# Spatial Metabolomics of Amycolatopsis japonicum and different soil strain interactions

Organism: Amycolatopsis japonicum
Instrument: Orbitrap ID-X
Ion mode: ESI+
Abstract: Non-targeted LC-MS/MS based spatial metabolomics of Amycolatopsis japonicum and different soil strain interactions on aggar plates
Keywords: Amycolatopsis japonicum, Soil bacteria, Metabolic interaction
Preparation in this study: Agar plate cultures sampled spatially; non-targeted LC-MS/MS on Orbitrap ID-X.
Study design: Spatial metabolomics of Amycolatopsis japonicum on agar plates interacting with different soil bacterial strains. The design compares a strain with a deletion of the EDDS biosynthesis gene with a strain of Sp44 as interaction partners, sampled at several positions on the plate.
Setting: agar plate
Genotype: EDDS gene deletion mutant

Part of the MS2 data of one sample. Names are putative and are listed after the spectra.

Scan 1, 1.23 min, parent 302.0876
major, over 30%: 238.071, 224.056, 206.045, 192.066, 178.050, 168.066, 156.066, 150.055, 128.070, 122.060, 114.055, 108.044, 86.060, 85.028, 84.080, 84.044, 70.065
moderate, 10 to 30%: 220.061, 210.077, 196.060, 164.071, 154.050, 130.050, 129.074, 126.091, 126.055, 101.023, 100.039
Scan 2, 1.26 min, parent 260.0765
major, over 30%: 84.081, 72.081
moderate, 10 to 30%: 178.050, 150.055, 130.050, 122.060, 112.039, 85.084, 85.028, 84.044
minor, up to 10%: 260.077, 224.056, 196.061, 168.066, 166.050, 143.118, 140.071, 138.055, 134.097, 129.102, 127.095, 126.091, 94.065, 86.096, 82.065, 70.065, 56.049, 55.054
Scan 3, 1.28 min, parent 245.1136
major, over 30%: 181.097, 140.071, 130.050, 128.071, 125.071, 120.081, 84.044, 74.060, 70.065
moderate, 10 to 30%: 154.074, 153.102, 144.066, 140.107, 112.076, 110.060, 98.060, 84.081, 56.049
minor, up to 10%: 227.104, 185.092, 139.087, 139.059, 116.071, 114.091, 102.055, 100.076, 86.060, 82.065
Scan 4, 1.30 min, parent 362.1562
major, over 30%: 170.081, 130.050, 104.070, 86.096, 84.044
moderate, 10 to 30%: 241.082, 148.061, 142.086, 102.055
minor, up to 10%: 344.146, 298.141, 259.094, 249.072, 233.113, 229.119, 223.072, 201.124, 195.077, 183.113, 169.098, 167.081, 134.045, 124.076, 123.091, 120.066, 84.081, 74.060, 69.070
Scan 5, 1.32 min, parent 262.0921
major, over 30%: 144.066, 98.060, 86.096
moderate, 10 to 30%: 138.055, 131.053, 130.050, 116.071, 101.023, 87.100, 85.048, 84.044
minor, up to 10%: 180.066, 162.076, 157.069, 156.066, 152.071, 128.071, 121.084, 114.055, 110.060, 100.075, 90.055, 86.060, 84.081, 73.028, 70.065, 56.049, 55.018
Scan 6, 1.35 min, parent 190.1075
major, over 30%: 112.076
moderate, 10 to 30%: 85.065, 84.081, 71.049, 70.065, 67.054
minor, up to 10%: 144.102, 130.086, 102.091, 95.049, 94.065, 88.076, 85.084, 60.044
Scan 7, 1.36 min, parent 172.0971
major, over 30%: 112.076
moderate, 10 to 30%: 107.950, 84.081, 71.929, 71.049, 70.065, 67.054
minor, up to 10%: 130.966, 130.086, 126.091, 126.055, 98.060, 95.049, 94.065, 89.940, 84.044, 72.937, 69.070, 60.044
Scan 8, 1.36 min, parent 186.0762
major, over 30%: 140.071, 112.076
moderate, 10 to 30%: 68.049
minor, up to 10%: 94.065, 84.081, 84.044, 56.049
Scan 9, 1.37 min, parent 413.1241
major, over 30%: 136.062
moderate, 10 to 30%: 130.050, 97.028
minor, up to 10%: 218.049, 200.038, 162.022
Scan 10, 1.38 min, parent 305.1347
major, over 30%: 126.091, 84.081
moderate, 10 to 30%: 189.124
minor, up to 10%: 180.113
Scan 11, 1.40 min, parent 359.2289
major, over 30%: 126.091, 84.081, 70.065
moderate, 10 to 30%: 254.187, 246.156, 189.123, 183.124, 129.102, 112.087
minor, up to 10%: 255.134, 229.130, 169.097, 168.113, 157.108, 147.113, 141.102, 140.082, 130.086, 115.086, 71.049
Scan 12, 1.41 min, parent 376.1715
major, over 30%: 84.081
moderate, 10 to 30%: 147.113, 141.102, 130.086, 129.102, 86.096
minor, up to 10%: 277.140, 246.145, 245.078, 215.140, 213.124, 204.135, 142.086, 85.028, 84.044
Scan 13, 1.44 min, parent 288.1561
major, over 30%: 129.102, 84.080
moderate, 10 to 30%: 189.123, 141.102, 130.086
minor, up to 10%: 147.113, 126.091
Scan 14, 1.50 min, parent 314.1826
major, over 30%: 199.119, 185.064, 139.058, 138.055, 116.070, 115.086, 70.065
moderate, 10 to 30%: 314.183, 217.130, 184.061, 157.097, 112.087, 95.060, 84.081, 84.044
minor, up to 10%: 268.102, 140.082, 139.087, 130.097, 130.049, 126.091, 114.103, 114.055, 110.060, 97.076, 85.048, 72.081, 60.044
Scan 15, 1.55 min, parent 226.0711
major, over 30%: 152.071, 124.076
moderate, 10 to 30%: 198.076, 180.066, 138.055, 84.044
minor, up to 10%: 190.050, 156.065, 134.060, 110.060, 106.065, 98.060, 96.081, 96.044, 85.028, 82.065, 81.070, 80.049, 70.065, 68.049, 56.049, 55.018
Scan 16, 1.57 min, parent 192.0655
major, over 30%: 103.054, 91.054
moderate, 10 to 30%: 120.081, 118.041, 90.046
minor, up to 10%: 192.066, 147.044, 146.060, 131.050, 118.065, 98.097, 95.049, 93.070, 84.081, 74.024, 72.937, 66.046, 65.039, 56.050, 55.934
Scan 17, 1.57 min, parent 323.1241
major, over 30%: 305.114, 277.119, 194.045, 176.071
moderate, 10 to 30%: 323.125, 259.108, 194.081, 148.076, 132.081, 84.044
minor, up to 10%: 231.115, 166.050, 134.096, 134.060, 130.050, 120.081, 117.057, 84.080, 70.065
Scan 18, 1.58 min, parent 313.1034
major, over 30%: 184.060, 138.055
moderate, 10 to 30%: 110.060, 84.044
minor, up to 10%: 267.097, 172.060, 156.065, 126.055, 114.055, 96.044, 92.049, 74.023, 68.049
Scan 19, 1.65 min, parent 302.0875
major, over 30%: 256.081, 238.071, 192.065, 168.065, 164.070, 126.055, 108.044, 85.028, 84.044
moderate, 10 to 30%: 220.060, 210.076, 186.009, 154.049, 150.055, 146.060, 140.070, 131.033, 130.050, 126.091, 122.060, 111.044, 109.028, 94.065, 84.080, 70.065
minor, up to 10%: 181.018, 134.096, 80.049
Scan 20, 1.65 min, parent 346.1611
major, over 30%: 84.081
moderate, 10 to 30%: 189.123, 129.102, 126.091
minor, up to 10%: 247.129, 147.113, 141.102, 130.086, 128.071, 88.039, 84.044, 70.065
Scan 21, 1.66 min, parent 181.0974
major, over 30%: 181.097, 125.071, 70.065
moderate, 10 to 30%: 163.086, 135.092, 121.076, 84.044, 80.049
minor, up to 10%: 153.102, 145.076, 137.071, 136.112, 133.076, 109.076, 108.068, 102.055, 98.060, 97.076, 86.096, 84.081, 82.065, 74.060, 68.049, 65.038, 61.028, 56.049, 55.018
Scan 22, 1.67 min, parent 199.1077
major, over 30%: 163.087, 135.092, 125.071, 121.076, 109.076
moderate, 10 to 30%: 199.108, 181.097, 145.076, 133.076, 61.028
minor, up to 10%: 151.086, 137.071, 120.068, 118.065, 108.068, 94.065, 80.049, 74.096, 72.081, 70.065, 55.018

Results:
1 (302.0876): Ion C12H16NO8+, likely [M+H]+ of C12H15NO8; structure open.
Peak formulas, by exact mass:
  70.065 C4H8N+
  84.044 C4H6NO+
  84.080 C5H10N+
  85.028 C4H5O2+
  86.060 C4H8NO+
  100.039 C4H6NO2+
  101.023 C4H5O3+
  108.044 C6H6NO+ (loss of C6H10O7)
  114.055 C5H8NO2+ (loss of C7H8O6)
  122.060 C7H8NO+ (loss of C5H8O7)
  126.055 C6H8NO2+ (loss of C6H8O6)
  126.091 C7H12NO+ (loss of C5H4O7)
  128.070 C6H10NO2+ (loss of C6H6O6)
  130.050 C5H8NO3+ (loss of C7H8O5)
  150.055 C8H8NO2+ (loss of C4H8O6)
  154.050 C7H8NO3+ (loss of C5H8O5)
  156.066 C7H10NO3+ (loss of C5H6O5)
  164.071 C9H10NO2+ (loss of C3H6O6)
  168.066 C8H10NO3+ (loss of C4H6O5)
  178.050 C9H8NO3+ (loss of C3H8O5)
  192.066 C10H10NO3+ (loss of C2H6O5)
  196.060 C9H10NO4+ (loss of C3H6O4)
  206.045 C10H8NO4+ (loss of C2H8O4)
  210.077 C10H12NO4+ (loss of C2H4O4)
  220.061 C11H10NO4+ (loss of CH6O4)
  224.056 C10H10NO5+ (loss of C2H6O3)
  238.071 C11H12NO5+ (loss of CH2O2 + H2O)
2 (260.0765): Ion formula probably C10H14NO7+.
Ranked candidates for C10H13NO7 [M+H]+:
  O=C(O)CCC(C(=O)O)n1c(O)cc(CO)c1O (in silico), p=0.06
  2-(4-carboxy-2-oxopyrrolidin-1-yl)pentanedioic acid, O=C(O)CCC(C(=O)O)N1CC(C(=O)O)CC1=O, p=0.04
  O=C(O)CCC(C(=O)O)N1C(=O)CCC1C(=O)O (in silico), p=0.03
  not listed, p=0.87
Peak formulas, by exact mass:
  55.054 C4H7+
  56.049 C3H6N+
  70.065 C4H8N+ (loss of C6H6O7)
  72.081 C4H10N+ (loss of C6H4O7)
  82.065 C5H8N+ (loss of C5H6O7)
  84.044 C4H6NO+ (loss of C6H8O6)
  84.081 C5H10N+ (loss of C5H4O7)
  85.028 C4H5O2+ (loss of C6H9NO5)
  94.065 C6H8N+ (loss of C4H6O7)
  112.039 C5H6NO2+ (loss of C5H8O5)
  122.060 C7H8NO+ (loss of C3H6O6)
  126.091 C7H12NO+ (loss of C3H2O6)
  130.050 C5H8NO3+ (loss of C5H6O4)
  138.055 C7H8NO2+ (loss of C3H6O5)
  140.071 C7H10NO2+ (loss of C3H4O5)
  150.055 C8H8NO2+ (loss of C2H6O5)
  166.050 C8H8NO3+ (loss of C2H6O4)
  168.066 C8H10NO3+ (loss of C2H4O4)
  178.050 C9H8NO3+ (loss of CH6O4)
  196.061 C9H10NO4+ (loss of CH2O2 + H2O)
  224.056 C10H10NO5+ (loss of 2 H2O)
  260.077 C10H14NO7+ (precursor)
3 (245.1136): Ion formula C10H17N2O5+; adduct and structure open. Class: Carboxylic acids and derivatives.
Peak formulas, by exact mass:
  56.049 C3H6N+ (loss of C7H11NO5)
  70.065 C4H8N+ (loss of C6H9NO5)
  74.060 C3H8NO+ (loss of C7H9NO4)
  82.065 C5H8N+ (loss of C5H9NO5)
  84.044 C4H6NO+ (loss of C6H11NO4)
  84.081 C5H10N+ (loss of C5H7NO5)
  86.060 C4H8NO+ (loss of C6H9NO4)
  98.060 C5H8NO+ (loss of C5H9NO4)
  100.076 C5H10NO+ (loss of C5H7NO4)
  102.055 C4H8NO2+ (loss of C6H9NO3)
  110.060 C6H8NO+ (loss of C4H9NO4)
  112.076 C6H10NO+ (loss of C4H7NO4)
  114.091 C6H12NO+ (loss of C4H5NO4)
  116.071 C5H10NO2+ (loss of C5H7NO3)
  120.081 C8H10N+ (loss of C2H7NO5)
  125.071 C6H9N2O+ (loss of C4H8O4)
  128.071 C6H10NO2+ (loss of C4H7NO3)
  130.050 C5H8NO3+ (loss of C5H9NO2)
  139.087 C7H11N2O+ (loss of C3H6O4)
  140.071 C7H10NO2+ (loss of C3H7NO3)
  140.107 C8H14NO+ (loss of C2H3NO4)
  144.066 C6H10NO3+ (loss of C4H7NO2)
  153.102 C8H13N2O+ (loss of C2H4O4)
  154.074 C7H10N2O2+•
  181.097 C9H13N2O2+ (loss of CH2O2 + H2O)
  185.092 C8H13N2O3+ (loss of C2H4O2)
4 (362.1562): Ion C14H24N3O8+, likely [M+H]+ of C14H23N3O8; structure open.
Peak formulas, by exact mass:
  69.070 C5H9+
  84.044 C4H6NO+
  84.081 C5H10N+
  86.096 C5H12N+
  102.055 C4H8NO2+
  104.070 C4H10NO2+
  120.066 C4H10NO3+
  123.091 C7H11N2+
  124.076 C7H10NO+
  130.050 C5H8NO3+
  142.086 C7H12NO2+
  148.061 C5H10NO4+
  169.098 C8H13N2O2+ (loss of C6H11NO6)
  170.081 C8H12NO3+ (loss of C6H12N2O5)
  183.113 C9H15N2O2+ (loss of C5H9NO6)
  195.077 C9H11N2O3+ (loss of C5H13NO5)
  201.124 C9H17N2O3+ (loss of C5H7NO5)
  229.119 C10H17N2O4+ (loss of C4H7NO4)
  233.113 C9H17N2O5+ (loss of C5H7NO3)
  241.082 C10H13N2O5+ (loss of C4H11NO3)
  249.072 C8H13N2O7+ (loss of C6H11NO)
  344.146 C14H22N3O7+ (loss of H2O)
5 (262.0921): Ion formula C10H16NO7+; adduct and structure open.
Peak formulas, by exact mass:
  55.018 C3H3O+
  56.049 C3H6N+
  70.065 C4H8N+ (loss of C6H8O7)
  73.028 C3H5O2+ (loss of C7H11NO5)
  84.044 C4H6NO+ (loss of C6H10O6)
  84.081 C5H10N+ (loss of C5H6O7)
  86.096 C5H12N+ (loss of C5H4O7)
  90.055 C3H8NO2+ (loss of C7H8O5)
  98.060 C5H8NO+ (loss of C5H8O6)
  100.075 C5H10NO+ (loss of C5H6O6)
  101.023 C4H5O3+ (loss of C6H11NO4)
  110.060 C6H8NO+ (loss of C4H8O6)
  114.055 C5H8NO2+ (loss of C5H8O5)
  116.071 C5H10NO2+ (loss of C5H6O5)
  128.071 C6H10NO2+ (loss of C4H6O5)
  130.050 C5H8NO3+ (loss of C5H8O4)
  138.055 C7H8NO2+ (loss of C3H8O5)
  144.066 C6H10NO3+ (loss of C4H6O4)
  152.071 C8H10NO2+ (loss of C2H6O5)
  156.066 C7H10NO3+ (loss of C3H6O4)
  162.076 C6H12NO4+ (loss of C4H4O3)
  180.066 C9H10NO3+ (loss of CH6O4)
6 (190.1075): Ion formula C8H16NO4+; adduct and structure open.
Peak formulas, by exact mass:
  60.044 C2H6NO+ (loss of C6H10O3)
  67.054 C5H7+ (loss of C3H9NO4)
  70.065 C4H8N+ (loss of C4H8O4)
  71.049 C4H7O+ (loss of C4H9NO3)
  84.081 C5H10N+ (loss of C3H6O4)
  85.065 C5H9O+ (loss of C3H7NO3)
  88.076 C4H10NO+ (loss of C4H6O3)
  94.065 C6H8N+ (loss of C2H8O4)
  102.091 C5H12NO+ (loss of C3H4O3)
  112.076 C6H10NO+ (loss of C2H6O3)
  130.086 C6H12NO2+ (loss of C2H4O2)
  144.102 C7H14NO2+ (loss of CH2O2)
7 (172.0971): Ion formula C8H14NO3+; adduct and structure open.
Peak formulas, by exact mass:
  60.044 C2H6NO+ (loss of C6H8O2)
  67.054 C5H7+ (loss of C3H7NO3)
  69.070 C5H9+ (loss of C3H5NO3)
  70.065 C4H8N+ (loss of C4H6O3)
  71.049 C4H7O+ (loss of C4H7NO2)
  84.044 C4H6NO+ (loss of C4H8O2)
  84.081 C5H10N+ (loss of C3H4O3)
  94.065 C6H8N+ (loss of C2H6O3)
  95.049 C6H7O+ (loss of C2H7NO2)
  98.060 C5H8NO+ (loss of C3H6O2)
  112.076 C6H10NO+ (loss of C2H4O2)
  126.055 C6H8NO2+ (loss of C2H6O)
  130.086 C6H12NO2+ (loss of C2H2O)
8 (186.0762): Ion formula C8H12NO4+; adduct and structure open.
Peak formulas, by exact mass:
  68.049 C4H6N+ (loss of C4H6O4)
  84.044 C4H6NO+ (loss of C4H6O3)
  84.081 C5H10N+ (loss of C3H2O4)
  94.065 C6H8N+ (loss of C2H4O4)
  112.076 C6H10NO+ (loss of C2H2O3)
  140.071 C7H10NO2+ (loss of CH2O2)
9 (413.1241): Ion C15H21N6O6S+, likely [M+H]+ of C15H20N6O6S; structure open.
Ranked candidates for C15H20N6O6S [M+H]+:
  CC(=O)NC(CSCC1OC(n2cnc3c(N)ncnc32)C(O)C1O)C(=O)O (in silico), p=0.22
  not listed, p=0.78
Peak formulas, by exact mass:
  97.028 C5H5O2+
  130.050 C5H8NO3+
  136.062 C5H6N5+
  162.022 C5H8NO3S+
  200.038 C8H10NO3S+
10 (305.1347): Ion C12H21N2O7+, likely [M+H]+ of C12H20N2O7; structure open.
Ranked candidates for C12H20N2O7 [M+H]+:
  CC(=O)NC(CCCCNC(CC(=O)O)C(=O)O)C(=O)O, p=0.29
  not listed, p=0.71
Peak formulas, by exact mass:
  84.081 C5H10N+
  126.091 C7H12NO+ (loss of C5H9NO6)
  189.124 C8H17N2O3+ (loss of C4H4O4)
11 (359.2289): Ion C16H31N4O5+, likely [M+H]+ of C16H30N4O5; structure open.
Peak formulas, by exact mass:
  70.065 C4H8N+
  84.081 C5H10N+
  112.087 C5H10N3+
  126.091 C7H12NO+
  129.102 C6H13N2O+
  140.082 C6H10N3O+
  141.102 C7H13N2O+
  157.108 C6H13N4O+
  168.113 C8H14N3O+ (loss of C8H17NO4)
  183.124 C8H15N4O+ (loss of C8H16O4)
  189.123 C8H17N2O3+ (loss of C8H14N2O2)
  229.130 C9H17N4O3+ (loss of C7H14O2)
  254.187 C13H24N3O2+ (loss of C3H7NO3)
  255.134 C12H19N2O4+ (loss of C4H12N2O)
12 (376.1715): Ion C15H26N3O8+, likely [M+H]+ of C15H25N3O8; structure open.
Peak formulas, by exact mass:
  84.081 C5H10N+
  85.028 C4H5O2+
  86.096 C5H12N+
  129.102 C6H13N2O+
  130.086 C6H12NO2+
  141.102 C7H13N2O+
  147.113 C6H15N2O2+
  215.140 C10H19N2O3+ (loss of C5H7NO5)
  246.145 C10H20N3O4+ (loss of C5H6O4)
  277.140 C11H21N2O6+ (loss of C4H5NO2)
13 (288.1561): Ion C12H22N3O5+, likely [M+H]+ of C12H21N3O5; structure open. Class: Carboxylic acids and derivatives.
Ranked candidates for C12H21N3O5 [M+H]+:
  CC(=O)NCC(=O)NCCCCC(NC(C)=O)C(=O)O (in silico), p=0.15
  CC(=O)NCCCCC(NC(=O)CNC(C)=O)C(=O)O (in silico), p=0.04
  not listed, p=0.81
Peak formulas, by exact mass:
  84.080 C5H10N+
  126.091 C7H12NO+ (loss of C5H10N2O4)
  129.102 C6H13N2O+ (loss of C6H9NO4)
  130.086 C6H12NO2+ (loss of C6H10N2O3)
  141.102 C7H13N2O+ (loss of C5H9NO4)
  189.123 C8H17N2O3+ (loss of C4H5NO2)
14 (314.1826): Ion C13H24N5O4+, likely [M+H]+ of C13H23N5O4; structure open. Class: Polypeptides.
Ranked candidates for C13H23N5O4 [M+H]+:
  CC(=O)NC(CCCNC(=N)N)C(=O)N1CCCC1C(=O)O (in silico), p=0.13
  not listed, p=0.87
Peak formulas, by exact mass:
  60.044 C2H6NO+
  70.065 C4H8N+
  72.081 C4H10N+
  84.044 C4H6NO+
  84.081 C5H10N+
  95.060 C5H7N2+
  97.076 C5H9N2+
  110.060 C6H8NO+
  112.087 C5H10N3+
  114.055 C5H8NO2+
  114.103 C5H12N3+
  115.086 C5H11N2O+ (loss of C8H13N3O3)
  116.070 C5H10NO2+ (loss of C8H14N4O2)
  126.091 C7H12NO+ (loss of C6H12N4O3)
  130.049 C5H8NO3+ (loss of C8H16N4O)
  130.097 C5H12N3O+ (loss of C8H12N2O3)
  138.055 C7H8NO2+ (loss of C6H16N4O2)
  139.087 C7H11N2O+ (loss of C6H13N3O3)
  140.082 C6H10N3O+ (loss of C7H14N2O3)
  157.097 C7H13N2O2+ (loss of C6H11N3O2)
  184.061 C8H10NO4+ (loss of C5H14N4)
  199.119 C8H15N4O2+ (loss of C5H9NO2)
  217.130 C8H17N4O3+ (loss of C5H7NO)
  314.183 C13H24N5O4+ (precursor)
15 (226.0711): Ion formula C10H12NO5+; adduct and structure open.
Peak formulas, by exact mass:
  55.018 C3H3O+ (loss of C7H9NO4)
  70.065 C4H8N+ (loss of C6H4O5)
  80.049 C5H6N+ (loss of C5H6O5)
  81.070 C6H9+ (loss of C4H3NO5)
  82.065 C5H8N+ (loss of C5H4O5)
  84.044 C4H6NO+ (loss of C6H6O4)
  85.028 C4H5O2+ (loss of C6H7NO3)
  96.044 C5H6NO+ (loss of C5H6O4)
  96.081 C6H10N+ (loss of C4H2O5)
  98.060 C5H8NO+ (loss of C5H4O4)
  110.060 C6H8NO+ (loss of C4H4O4)
  124.076 C7H10NO+ (loss of C3H2O4)
  134.060 C8H8NO+ (loss of C2H4O4)
  138.055 C7H8NO2+ (loss of C3H4O3)
  152.071 C8H10NO2+ (loss of C2H2O3)
  180.066 C9H10NO3+ (loss of CH2O2)
  198.076 C9H12NO4+ (loss of CO)
16 (192.0655): Ion formula C10H10NO3+; adduct and structure open.
Peak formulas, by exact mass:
  56.050 C3H6N+ (loss of C7H4O3)
  65.039 C5H5+ (loss of C5H5NO3)
  74.024 C2H4NO2+ (loss of C8H6O)
  90.046 C7H6+•
  91.054 C7H7+ (loss of C3H3NO3)
  93.070 C7H9+ (loss of C3HNO3)
  95.049 C6H7O+ (loss of C4H3NO2)
  103.054 C8H7+ (loss of C2H3NO3)
  118.041 C8H6O+•
  118.065 C8H8N+ (loss of C2H2O3)
  120.081 C8H10N+ (loss of C2O3)
  131.050 C9H7O+ (loss of CH3NO2)
  146.060 C9H8NO+ (loss of CH2O2)
  192.066 C10H10NO3+ (precursor)
17 (323.1241): Ion formula C15H19N2O6+; adduct and structure open. Class: Carboxylic acids and derivatives.
Peak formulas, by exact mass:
  70.065 C4H8N+
  84.044 C4H6NO+
  84.080 C5H10N+
  130.050 C5H8NO3+ (loss of C10H11NO3)
  132.081 C9H10N+ (loss of C6H9NO6)
  134.060 C8H8NO+ (loss of C7H11NO5)
  148.076 C9H10NO+ (loss of C6H9NO5)
  166.050 C8H8NO3+ (loss of C7H11NO3)
  176.071 C10H10NO2+ (loss of C5H9NO4)
  194.045 C9H8NO4+ (loss of C6H11NO2)
  194.081 C10H12NO3+ (loss of C5H7NO3)
  259.108 C14H15N2O3+ (loss of CH2O2 + H2O)
  277.119 C14H17N2O4+ (loss of CH2O2)
  323.125 C15H19N2O6+ (precursor)
18 (313.1034): Ion formula C13H17N2O7+; adduct and structure open.
Peak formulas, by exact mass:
  68.049 C4H6N+
  74.023 C2H4NO2+
  84.044 C4H6NO+
  110.060 C6H8NO+
  114.055 C5H8NO2+ (loss of C8H9NO5)
  126.055 C6H8NO2+ (loss of C7H9NO5)
  138.055 C7H8NO2+ (loss of C6H9NO5)
  156.065 C7H10NO3+ (loss of C6H7NO4)
  172.060 C7H10NO4+ (loss of C6H7NO3)
  184.060 C8H10NO4+ (loss of C5H7NO3)
  267.097 C12H15N2O5+ (loss of CH2O2)
19 (302.0875): Ion C12H16NO8+, likely [M+H]+ of C12H15NO8; structure open. Class: Carboxylic acids and derivatives.
Peak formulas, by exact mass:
  70.065 C4H8N+
  80.049 C5H6N+
  84.044 C4H6NO+
  84.080 C5H10N+
  85.028 C4H5O2+
  94.065 C6H8N+
  108.044 C6H6NO+ (loss of C6H10O7)
  109.028 C6H5O2+ (loss of C6H11NO6)
  111.044 C6H7O2+ (loss of C6H9NO6)
  122.060 C7H8NO+ (loss of C5H8O7)
  126.055 C6H8NO2+ (loss of C6H8O6)
  126.091 C7H12NO+ (loss of C5H4O7)
  130.050 C5H8NO3+ (loss of C7H8O5)
  131.033 C5H7O4+ (loss of C7H9NO4)
  134.096 C9H12N+ (loss of C3H4O8)
  140.070 C7H10NO2+ (loss of C5H6O6)
  146.060 C9H8NO+ (loss of C3H8O7)
  150.055 C8H8NO2+ (loss of C4H8O6)
  154.049 C7H8NO3+ (loss of C5H8O5)
  164.070 C9H10NO2+ (loss of C3H6O6)
  168.065 C8H10NO3+ (loss of C4H6O5)
  192.065 C10H10NO3+ (loss of C2H6O5)
  210.076 C10H12NO4+ (loss of C2H4O4)
  220.060 C11H10NO4+ (loss of CH6O4)
  238.071 C11H12NO5+ (loss of CH2O2 + H2O)
  256.081 C11H14NO6+ (loss of CH2O2)
20 (346.1611): Ion C14H24N3O7+, likely [M+H]+ of C14H23N3O7; structure open.
Peak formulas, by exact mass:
  84.044 C4H6NO+
  84.081 C5H10N+
  126.091 C7H12NO+
  128.071 C6H10NO2+
  129.102 C6H13N2O+
  130.086 C6H12NO2+
  141.102 C7H13N2O+
  147.113 C6H15N2O2+ (loss of C8H9NO5)
  189.123 C8H17N2O3+ (loss of C6H7NO4)
  247.129 C10H19N2O5+ (loss of C4H5NO2)
21 (181.0974): Ion formula C9H13N2O2+; adduct and structure open. Co-elutes with 22, which gives this ion as a fragment: possibly formed in the source.
Peak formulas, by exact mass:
  56.049 C3H6N+ (loss of C6H7NO2)
  68.049 C4H6N+ (loss of C5H7NO2)
  70.065 C4H8N+ (loss of C5H5NO2)
  74.060 C3H8NO+ (loss of C6H5NO)
  80.049 C5H6N+ (loss of C4H7NO2)
  82.065 C5H8N+ (loss of C4H5NO2)
  84.044 C4H6NO+ (loss of C5H7NO)
  97.076 C5H9N2+ (loss of C4H4O2)
  98.060 C5H8NO+ (loss of C4H5NO)
  109.076 C6H9N2+ (loss of C3H4O2)
  121.076 C7H9N2+ (loss of C2H4O2)
  125.071 C6H9N2O+ (loss of C3H4O)
  133.076 C8H9N2+ (loss of CH4O2)
  135.092 C8H11N2+ (loss of CH2O2)
  145.076 C9H9N2+ (loss of 2 H2O)
  153.102 C8H13N2O+ (loss of CO)
  163.086 C9H11N2O+ (loss of H2O)
  181.097 C9H13N2O2+ (precursor)
22 (199.1077): Ion C9H15N2O3+, likely [M+H]+ of C9H14N2O3; structure open.
Ranked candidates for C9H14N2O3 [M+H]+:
  4-(6-methylpyrazin-2-yl)butane-1,2,3-triol, Cc1cncc(CC(O)C(O)CO)n1, p=0.16
  2-Methyl-3-(2',3',4'-trihydroxybutyl)pyrazine, Cc1nccnc1CC(O)C(O)CO, p=0.13
  not listed, p=0.71
Peak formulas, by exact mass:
  55.018 C3H3O+ (loss of C6H12N2O2)
  61.028 C2H5O2+ (loss of C7H10N2O)
  70.065 C4H8N+ (loss of C5H7NO3)
  72.081 C4H10N+ (loss of C5H5NO3)
  74.096 C4H12N+ (loss of C5H3NO3)
  80.049 C5H6N+ (loss of C4H9NO3)
  109.076 C6H9N2+ (loss of C3H6O3)
  121.076 C7H9N2+ (loss of C2H6O3)
  125.071 C6H9N2O+ (loss of C3H6O2)
  133.076 C8H9N2+ (loss of CH6O3)
  135.092 C8H11N2+ (loss of CH2O2 + H2O)
  137.071 C7H9N2O+ (loss of C2H6O2)
  145.076 C9H9N2+ (loss of 3 H2O)
  151.086 C8H11N2O+ (loss of CH4O2)
  163.087 C9H11N2O+ (loss of 2 H2O)
  181.097 C9H13N2O2+ (loss of H2O)
  199.108 C9H15N2O3+ (precursor)
